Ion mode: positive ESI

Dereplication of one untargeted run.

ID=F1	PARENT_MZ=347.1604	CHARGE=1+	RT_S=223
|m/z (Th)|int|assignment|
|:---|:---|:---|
|81.0701|0.35|C6H9+|
|95.0855|0.33|C7H11+|
|121.1015|0.46|C9H13+|
|166.0866|0.24|C9H12NO2+|
|243.1494|1.00|C15H19N2O+|
|275.2008|0.52||
|277.2161|0.29||
|295.2271|0.33||
|303.1704|0.94|C17H23N2O3+|
|347.1630|0.34|precursor|
Assignment: Ion C18H23N2O5+, likely [M+H]+ of C18H22N2O5; structure open.

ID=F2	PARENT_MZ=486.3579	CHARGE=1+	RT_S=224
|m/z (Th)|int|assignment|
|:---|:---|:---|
|54.0395|0.04||
|95.0856|0.04|C7H11+|
|100.0758|0.08|C5H10NO+|
|107.0857|0.05|C8H11+|
|109.1014|0.04|C8H13+|
|121.1014|0.05|C9H13+|
|180.1022|0.11|C10H14NO2+|
|187.1487|0.05|C14H19+|
|194.0818|0.05|C10H12NO3+|
|486.3578|1.00|precursor|
Assignment: Ion formula C30H48NO4+; adduct and structure open.

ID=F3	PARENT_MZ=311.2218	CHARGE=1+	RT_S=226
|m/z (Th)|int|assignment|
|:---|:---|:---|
|67.0546|0.27|C5H7+|
|81.0701|0.43|C6H9+|
|93.0699|0.27|C7H9+|
|95.0857|0.41|C7H11+|
|107.0493|0.96|C7H7O+|
|121.1014|0.37|C9H13+|
|160.0758|0.25||
|206.0816|0.69||
|275.2010|0.72|C18H27O2+|
|293.2112|1.00|C18H29O3+|
Assignment: Ion formula C18H31O4+; adduct and structure open.

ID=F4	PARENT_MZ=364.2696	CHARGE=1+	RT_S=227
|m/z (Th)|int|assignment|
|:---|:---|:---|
|81.0701|0.18|C6H9+|
|95.0857|0.17|C7H11+|
|109.1015|0.15|C8H13+|
|121.1014|0.15|C9H13+|
|257.1900|0.12||
|275.2007|0.61|C18H27O2+|
|276.2038|0.13||
|293.2112|1.00|C18H29O3+|
|294.2148|0.21||
|311.2215|0.27|C18H31O4+|
Assignment: Ion C18H38NO6+, likely [M+NH4]+ of C18H34O6; structure open. Likely class: Fatty Acyls.
Ranked candidates for C18H34O6 [M+NH4]+: Phloionic acid, O=C(O)CCCCCCCC(O)C(O)CCCCCCCC(=O)O, p=0.46; not listed, p=0.54

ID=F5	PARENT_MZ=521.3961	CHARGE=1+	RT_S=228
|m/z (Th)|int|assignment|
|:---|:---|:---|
|84.0809|1.00|C5H10N+|
|107.0857|0.14|C8H11+|
|129.1025|0.98|C6H13N2O+|
|130.0866|0.77|C6H12NO2+|
|147.1130|0.56|C6H15N2O2+|
|180.1021|0.13|C10H14NO2+|
|321.2581|0.14||
|485.3736|0.21|C30H49N2O3+|
|503.3841|0.20|C30H51N2O4+|
|521.3956|0.47|precursor|
Assignment: Ion C30H53N2O5+, likely [M+H]+ of C30H52N2O5; structure open. Likely class: Steroids and steroid derivatives.

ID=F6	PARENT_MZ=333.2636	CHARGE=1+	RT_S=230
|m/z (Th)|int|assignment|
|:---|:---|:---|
|67.0546|0.35|C5H7+|
|81.0701|0.78|C6H9+|
|91.0543|0.65|C7H7+|
|95.0856|0.82|C7H11+|
|109.1014|0.49|C8H13+|
|121.1015|0.24|C9H13+|
|123.1171|0.25|C9H15+|
|242.2117|0.31||
|261.2214|0.36|C18H29O+|
|279.2320|1.00|C18H31O2+|
Assignment: Ion C18H37O5+, likely [M+H]+ of C18H36O5; structure open. Likely class: Fatty Acyls.
Ranked candidates for C18H36O5 [M+H]+: CCCCCC(O)C(O)CC(O)CCCCCCCCC(=O)O (in silico), p=0.05; 9,10,13-trihydroxystearic acid, CCCCCC(O)CCC(O)C(O)CCCCCCCC(=O)O, p=0.04; 9,12,13-trihydroxyoctadecanoic acid, CCCCCC(O)C(O)CCC(O)CCCCCCCC(=O)O (in silico), p=0.03; not listed, p=0.88

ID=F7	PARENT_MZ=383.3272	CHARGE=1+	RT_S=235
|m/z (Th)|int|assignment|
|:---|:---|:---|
|67.0547|0.07|C5H7+|
|70.0654|0.17|C4H8N+|
|72.0810|0.44|C4H10N+|
|81.0702|0.09|C6H9+|
|95.0856|0.06|C7H11+|
|121.1017|0.07|C9H13+|
|348.2899|0.51|C22H38NO2+|
|349.2934|0.13||
|365.3163|1.00|C22H41N2O2+|
|366.3200|0.20||
Assignment: Ion C22H43N2O3+, likely [M+H]+ of C22H42N2O3; structure open.

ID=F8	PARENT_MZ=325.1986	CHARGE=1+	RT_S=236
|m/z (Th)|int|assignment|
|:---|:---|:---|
|81.0701|0.10|C6H9+|
|95.0857|0.09|C7H11+|
|97.0648|0.08|C6H9O+|
|101.0598|0.09|C5H9O2+|
|109.1014|0.09|C8H13+|
|123.0805|0.07|C8H11O+|
|145.1020|0.08|C11H13+|
|164.0706|0.07||
|182.0817|0.08||
|325.1988|1.00|precursor|
Assignment: Ion C16H30NaO5+, likely [M+Na]+ of C16H30O5; structure open. Another ion of the same compound would help confirm this.

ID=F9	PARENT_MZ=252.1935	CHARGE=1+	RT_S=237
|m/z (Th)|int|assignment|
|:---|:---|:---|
|69.0702|0.65|C5H9+|
|81.0700|0.49|C6H9+|
|83.0857|0.57|C6H11+|
|95.0856|0.50|C7H11+|
|97.1013|0.53|C7H13+|
|107.0493|0.53||
|135.1171|0.49|C10H15+|
|146.0604|0.48||
|217.1953|0.52||
|252.1936|1.00|precursor|
Assignment: Ion formula C13H27NNaO2+; adduct and structure open. Likely class: Fatty Acyls. Another ion of the same compound would help confirm this.

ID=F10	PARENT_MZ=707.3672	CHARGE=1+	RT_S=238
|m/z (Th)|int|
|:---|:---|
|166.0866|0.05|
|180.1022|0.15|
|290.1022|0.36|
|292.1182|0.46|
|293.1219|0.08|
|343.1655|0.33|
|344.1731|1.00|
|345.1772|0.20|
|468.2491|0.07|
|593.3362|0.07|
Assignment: No confident match or formula.

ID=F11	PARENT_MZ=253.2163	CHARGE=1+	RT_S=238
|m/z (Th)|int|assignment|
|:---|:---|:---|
|55.0548|0.41|C4H7+|
|69.0702|1.00|C5H9+|
|81.0700|0.60|C6H9+|
|83.0857|0.82|C6H11+|
|95.0856|0.82|C7H11+|
|97.1013|0.52|C7H13+|
|121.1015|0.40|C9H13+|
|135.1171|0.43|C10H15+|
|217.1951|0.43|C16H25+|
|235.2060|0.40|C16H27O+|
Assignment: Ion formula C16H29O2+; adduct and structure open.

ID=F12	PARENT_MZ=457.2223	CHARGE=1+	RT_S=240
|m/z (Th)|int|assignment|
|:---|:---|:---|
|67.0546|0.12|C5H7+|
|81.0337|0.19|C5H5O+|
|95.0492|1.00|C6H7O+|
|119.0857|0.09|C9H11+|
|147.0811|0.11|C10H11O+|
|149.0964|0.11|C10H13O+|
|185.0970|0.09|C13H13O+|
|199.1123|0.09|C14H15O+|
|227.1071|0.11|C15H15O2+|
|439.2116|0.20|C26H31O6+|
Assignment: Ion formula C26H33O7+; adduct and structure open.

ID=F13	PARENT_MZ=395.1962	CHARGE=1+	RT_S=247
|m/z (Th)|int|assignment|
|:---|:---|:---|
|79.0544|0.06|C6H7+|
|95.0856|0.06|C7H11+|
|107.0494|0.47|C7H7O+|
|152.0710|0.06|C8H10NO2+|
|165.0914|0.13|C10H13O2+|
|229.1339|0.22|C14H17N2O+|
|271.1444|0.06|C16H19N2O2+|
|289.1550|1.00|C16H21N2O3+|
|290.1580|0.24||
|395.1979|0.10|precursor|
Assignment: Ion C23H27N2O4+, likely [M+H]+ of C23H26N2O4; structure open.

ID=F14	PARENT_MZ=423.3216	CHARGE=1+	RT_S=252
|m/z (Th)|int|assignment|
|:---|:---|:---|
|67.0546|0.27|C5H7+|
|114.0916|1.00|C6H12NO+|
|115.0868|0.48|C5H11N2O+|
|130.0655|0.35|C9H8N+|
|131.1183|0.90|C6H15N2O+|
|157.0972|0.58|C7H13N2O2+|
|240.2322|0.68|C15H30NO+|
|257.1901|0.70||
|387.3012|0.27|C24H39N2O2+|
|405.3116|0.66|C24H41N2O3+|
Assignment: Ion C24H43N2O4+, likely [M+H]+ of C24H42N2O4; structure open.

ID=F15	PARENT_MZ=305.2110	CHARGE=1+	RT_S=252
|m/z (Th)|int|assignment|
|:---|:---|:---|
|86.0965|0.03||
|90.9767|0.03||
|95.0857|0.03|C7H11+|
|107.0493|0.05||
|123.1172|0.03|C9H15+|
|149.0963|1.00|C10H13O+|
|150.0996|0.12||
|180.1022|0.18||
|181.1055|0.04||
|189.1278|0.03||
Assignment: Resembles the [M+H]+ spectrum of 5'-Carboxy-alpha-chromanol (Cc1c(C)c2c(c(C)c1O)CCC(C)(CCCC(C)C(=O)O)O2, m/z 321.2060); the precursor differs by -O. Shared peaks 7, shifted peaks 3. Formula C19H28O3, [M+H]+. Likely change: one oxygen fewer (a deoxy form). The scaffold is a hypothesis.

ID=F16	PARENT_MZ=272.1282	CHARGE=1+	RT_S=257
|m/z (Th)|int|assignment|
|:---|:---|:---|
|62.9822|0.11||
|109.1012|0.07|C8H13+|
|135.0444|0.29|C8H7O2+|
|195.1386|0.40||
|201.0552|1.00|C12H9O3+|
|202.0586|0.14||
|228.1960|0.09||
|254.2480|0.32||
|255.1593|0.20||
|272.1283|0.77|precursor|
Assignment: Ion formula C16H18NO3+; adduct and structure open. Likely class: Benzodioxoles.

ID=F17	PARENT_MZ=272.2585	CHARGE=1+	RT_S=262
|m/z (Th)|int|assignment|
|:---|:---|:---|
|56.0500|0.09|C3H6N+|
|62.9822|0.14||
|81.0700|0.10|C6H9+|
|95.0855|0.13|C7H11+|
|201.0551|0.15||
|224.2373|0.18|C15H30N+|
|236.2373|0.10|C16H30N+|
|254.2116|0.21||
|254.2479|1.00|C16H32NO+|
|255.2514|0.23||
Assignment: Ion C16H34NO2+, likely [M+H]+ of C16H33NO2; structure open.

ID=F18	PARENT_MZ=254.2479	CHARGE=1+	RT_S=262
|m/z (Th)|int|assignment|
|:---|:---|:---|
|69.0702|0.10|C5H9+|
|81.0701|0.13|C6H9+|
|83.0857|0.13|C6H11+|
|95.0856|0.18|C7H11+|
|109.1013|0.11|C8H13+|
|121.1014|0.11|C9H13+|
|137.0965|0.12|C9H13O+|
|224.2374|0.14|C15H30N+|
|237.1484|0.11||
|254.2479|1.00|precursor|
Assignment: Ion formula C16H32NO+; adduct and structure open. May be an in-source fragment of F17.

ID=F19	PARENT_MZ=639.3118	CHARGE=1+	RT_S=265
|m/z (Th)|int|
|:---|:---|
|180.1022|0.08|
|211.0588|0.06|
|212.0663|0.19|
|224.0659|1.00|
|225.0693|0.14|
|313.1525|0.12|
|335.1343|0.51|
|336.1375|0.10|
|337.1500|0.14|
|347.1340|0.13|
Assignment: Unknown.

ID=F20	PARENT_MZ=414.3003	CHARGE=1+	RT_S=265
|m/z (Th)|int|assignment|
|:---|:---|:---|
|76.0396|0.77|C2H6NO2+|
|109.1014|0.35|C8H13+|
|119.0858|0.34|C9H11+|
|135.1173|0.34|C10H15+|
|147.1171|0.33|C11H15+|
|158.0813|0.35|C7H12NO3+|
|215.1798|0.49|C16H23+|
|321.2584|0.47|C24H33+|
|339.2687|0.55|C24H35O+|
|414.3005|1.00|precursor|
Assignment: Ion formula C26H40NO3+; adduct and structure open. Likely class: Steroids and steroid derivatives. May be an in-source fragment.

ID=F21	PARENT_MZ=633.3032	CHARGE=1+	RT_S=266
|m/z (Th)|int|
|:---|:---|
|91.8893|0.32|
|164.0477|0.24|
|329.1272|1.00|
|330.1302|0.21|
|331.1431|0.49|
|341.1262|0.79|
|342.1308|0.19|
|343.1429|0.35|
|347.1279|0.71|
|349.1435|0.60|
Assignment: Not annotated.

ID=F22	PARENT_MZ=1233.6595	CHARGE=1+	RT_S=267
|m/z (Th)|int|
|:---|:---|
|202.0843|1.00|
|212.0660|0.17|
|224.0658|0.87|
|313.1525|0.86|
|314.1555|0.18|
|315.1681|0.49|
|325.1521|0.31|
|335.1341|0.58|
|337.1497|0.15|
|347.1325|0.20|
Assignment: No confident match or formula.

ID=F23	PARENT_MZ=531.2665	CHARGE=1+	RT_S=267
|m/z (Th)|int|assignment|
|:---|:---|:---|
|250.1028|0.48|C17H13FN+|
|251.1067|0.11||
|276.1188|0.12|C19H15FN+|
|292.1496|0.34|C20H19FN+|
|293.1533|0.09||
|318.1648|0.18|C22H21FN+|
|336.1757|0.17||
|378.2242|0.09|C25H29FNO+|
|396.2334|1.00||
|397.2376|0.27||
Assignment: Ion C32H36FN2O4+, likely [M+H]+ of C32H35FN2O4; structure open. Likely class: Pyrroles.
Ranked candidates for C32H35FN2O4 [M+H]+: CC(O)CC(O)CCn1c(-c2ccc(F)cc2)c(-c2ccccc2)c(C(=O)Nc2ccc(O)cc2)c1C(C)C (in silico), p=0.13; CC(O)CC(O)CCn1c(-c2ccc(F)cc2)c(-c2ccccc2)c(C(=O)Nc2ccccc2O)c1C(C)C (in silico), p=0.07; not listed, p=0.80

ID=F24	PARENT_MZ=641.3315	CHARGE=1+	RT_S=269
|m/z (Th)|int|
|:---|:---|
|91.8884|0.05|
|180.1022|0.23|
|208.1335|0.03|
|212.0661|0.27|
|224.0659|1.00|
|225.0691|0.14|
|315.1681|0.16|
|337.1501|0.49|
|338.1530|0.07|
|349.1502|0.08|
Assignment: No confident match or formula.

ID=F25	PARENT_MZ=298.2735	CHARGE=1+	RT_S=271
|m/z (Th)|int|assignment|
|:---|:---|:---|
|56.0499|0.09|C3H6N+|
|81.0700|0.13|C6H9+|
|83.0857|0.08|C6H11+|
|95.0856|0.13|C7H11+|
|168.1022|0.08||
|180.1023|0.11||
|250.2530|0.10|C17H32N+|
|262.2531|0.11|C18H32N+|
|280.2635|1.00|C18H34NO+|
|281.2670|0.20||
Assignment: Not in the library, but it fragments like SPB 17:1;O2 offset by +12.0000 = +C. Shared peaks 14, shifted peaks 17. Ion C18H36NO2+, neutral C18H35NO2. Treat the relationship as a lead only.

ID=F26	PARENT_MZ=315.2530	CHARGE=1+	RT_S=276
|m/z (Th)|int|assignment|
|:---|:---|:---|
|67.0546|0.58|C5H7+|
|69.0702|0.22|C5H9+|
|81.0701|1.00|C6H9+|
|95.0856|1.00|C7H11+|
|109.1014|0.61|C8H13+|
|121.1014|0.26|C9H13+|
|123.1171|0.30|C9H15+|
|135.1172|0.22|C10H15+|
|261.2214|0.20|C18H29O+|
|279.2321|0.46|C18H31O2+|
Assignment: Ion C18H35O4+, likely [M+H]+ of C18H34O4; structure open.
Ranked candidates for C18H34O4 [M+H]+: 18-hydroxy-(9,10)-epoxy-octadecanoate, O=C(O)CCCCCCCC1OC1CCCCCCCCO, p=0.10; not listed, p=0.90

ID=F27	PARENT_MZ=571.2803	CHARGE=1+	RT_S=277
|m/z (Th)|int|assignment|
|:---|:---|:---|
|112.0759|0.03||
|135.0444|0.06|C8H7O2+|
|201.0552|0.55|C12H9O3+|
|202.0585|0.06||
|286.1439|1.00|C17H20NO3+|
|287.1473|0.17||
Assignment: Ion formula C34H39N2O6+; adduct and structure open.

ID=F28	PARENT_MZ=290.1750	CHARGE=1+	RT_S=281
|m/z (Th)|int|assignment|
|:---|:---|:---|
|60.0449|0.05||
|86.0966|1.00|C5H12N+|
|87.0999|0.07||
|112.0759|0.04|C6H10NO+|
|161.0599|0.06|C10H9O2+|
|166.0861|0.03||
|168.1385|0.08|C10H18NO+|
|205.0863|0.06|C12H13O3+|
|271.2827|0.05||
|290.1754|0.62|precursor|
Assignment: [M+H]+ of Tetrahydropiperine (C17H23NO3); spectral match. C1CCCCN1C(=O)CCCCc1ccc2c(c1)OCO2. Compound class: Organoheterocyclic compounds > Benzodioxoles.

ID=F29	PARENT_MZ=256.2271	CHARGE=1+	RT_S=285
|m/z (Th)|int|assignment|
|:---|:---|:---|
|67.0546|0.42|C5H7+|
|69.0702|0.87|C5H9+|
|81.0701|0.84|C6H9+|
|83.0857|0.60|C6H11+|
|95.0856|1.00|C7H11+|
|97.1013|0.84|C7H13+|
|109.1014|0.54|C8H13+|
|121.1015|0.52|C9H13+|
|147.1171|0.45||
|203.1796|0.52|C15H23+|
Assignment: Ion formula C15H30NO2+; adduct and structure open.

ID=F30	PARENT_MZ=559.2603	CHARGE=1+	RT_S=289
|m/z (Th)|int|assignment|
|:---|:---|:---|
|250.1028|0.65|C17H13FN+|
|251.1062|0.12||
|276.1186|0.23|C19H15FN+|
|292.1497|0.37|C20H19FN+|
|362.1553|0.09||
|380.1657|0.14||
|422.2129|0.13||
|440.2234|1.00||
|441.2266|0.32||
|466.2026|0.09||
Assignment: Ion C33H36FN2O5+, likely [M+H]+ of C33H35FN2O5; structure open. Likely class: Pyrroles.

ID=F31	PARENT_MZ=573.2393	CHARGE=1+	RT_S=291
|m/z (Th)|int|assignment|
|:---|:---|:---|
|202.0844|0.36||
|250.1027|1.00|C17H13FN+|
|251.1061|0.13||
|276.1178|0.14|C19H15FN+|
|290.1339|0.31|C20H17FN+|
|292.1499|0.66|C20H19FN+|
|308.1446|0.18||
|438.2079|0.31||
|440.2237|0.22||
|464.1873|0.11||
Assignment: Ion C33H34FN2O6+, likely [M+H]+ of C33H33FN2O6; structure open. Likely class: Pyrroles.

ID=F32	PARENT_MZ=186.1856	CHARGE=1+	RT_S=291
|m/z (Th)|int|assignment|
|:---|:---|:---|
|71.0859|0.09|C5H11+|
|81.0701|0.06|C6H9+|
|84.9599|0.08||
|109.0650|0.09||
|111.0806|0.08||
|116.1072|0.56|C6H14NO+|
|116.9519|0.10||
|118.9677|0.09||
|119.9753|0.23||
|186.1857|1.00|precursor|
Assignment: Ion C11H24NO+, likely [M+H]+ of C11H23NO; structure open.
Ranked candidates for C11H23NO [M+H]+: N-isopentyl-4-methylpentanamide, CC(C)CCNC(=O)CCC(C)C, p=0.06; CCC(C)CNC(=O)C(C)C(C)C (in silico), p=0.06; not listed, p=0.88

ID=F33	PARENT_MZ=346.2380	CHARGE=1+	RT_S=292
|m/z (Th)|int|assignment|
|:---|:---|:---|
|81.0338|0.13|C5H5O+|
|81.0701|0.17|C6H9+|
|90.9767|0.14||
|91.8876|0.14||
|107.0493|0.14|C7H7O+|
|109.1015|0.14|C8H13+|
|123.0443|1.00|C7H7O2+|
|149.0599|0.21|C9H9O2+|
|203.1070|0.14|C13H15O2+|
|346.2374|0.92|precursor|
Assignment: Ion formula C21H32NO3+; adduct and structure open.

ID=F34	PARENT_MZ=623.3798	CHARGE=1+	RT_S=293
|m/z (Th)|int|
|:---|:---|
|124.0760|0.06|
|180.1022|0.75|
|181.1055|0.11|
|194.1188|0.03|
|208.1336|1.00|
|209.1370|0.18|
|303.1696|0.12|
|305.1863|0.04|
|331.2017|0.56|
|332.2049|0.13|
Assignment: Unassigned.

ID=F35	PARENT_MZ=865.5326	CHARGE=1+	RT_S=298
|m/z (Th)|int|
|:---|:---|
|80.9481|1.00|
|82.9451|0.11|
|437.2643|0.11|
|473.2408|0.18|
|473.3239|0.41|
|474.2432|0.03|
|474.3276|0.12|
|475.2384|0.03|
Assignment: Unassigned.

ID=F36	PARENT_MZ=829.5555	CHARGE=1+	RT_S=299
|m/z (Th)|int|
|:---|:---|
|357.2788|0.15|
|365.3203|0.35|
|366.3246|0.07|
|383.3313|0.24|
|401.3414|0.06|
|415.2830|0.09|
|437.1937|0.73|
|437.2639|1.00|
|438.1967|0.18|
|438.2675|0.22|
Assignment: No annotation.

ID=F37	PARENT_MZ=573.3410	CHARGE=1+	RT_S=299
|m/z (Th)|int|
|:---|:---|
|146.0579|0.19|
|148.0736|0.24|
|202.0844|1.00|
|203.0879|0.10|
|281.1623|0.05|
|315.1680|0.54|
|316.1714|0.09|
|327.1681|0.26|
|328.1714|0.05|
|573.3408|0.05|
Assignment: Unknown.

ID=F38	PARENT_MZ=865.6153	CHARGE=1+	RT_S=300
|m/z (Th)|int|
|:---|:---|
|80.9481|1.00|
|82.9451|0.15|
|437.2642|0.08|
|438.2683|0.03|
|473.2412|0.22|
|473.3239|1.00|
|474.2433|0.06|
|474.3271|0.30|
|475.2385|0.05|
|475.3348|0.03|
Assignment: Unknown.
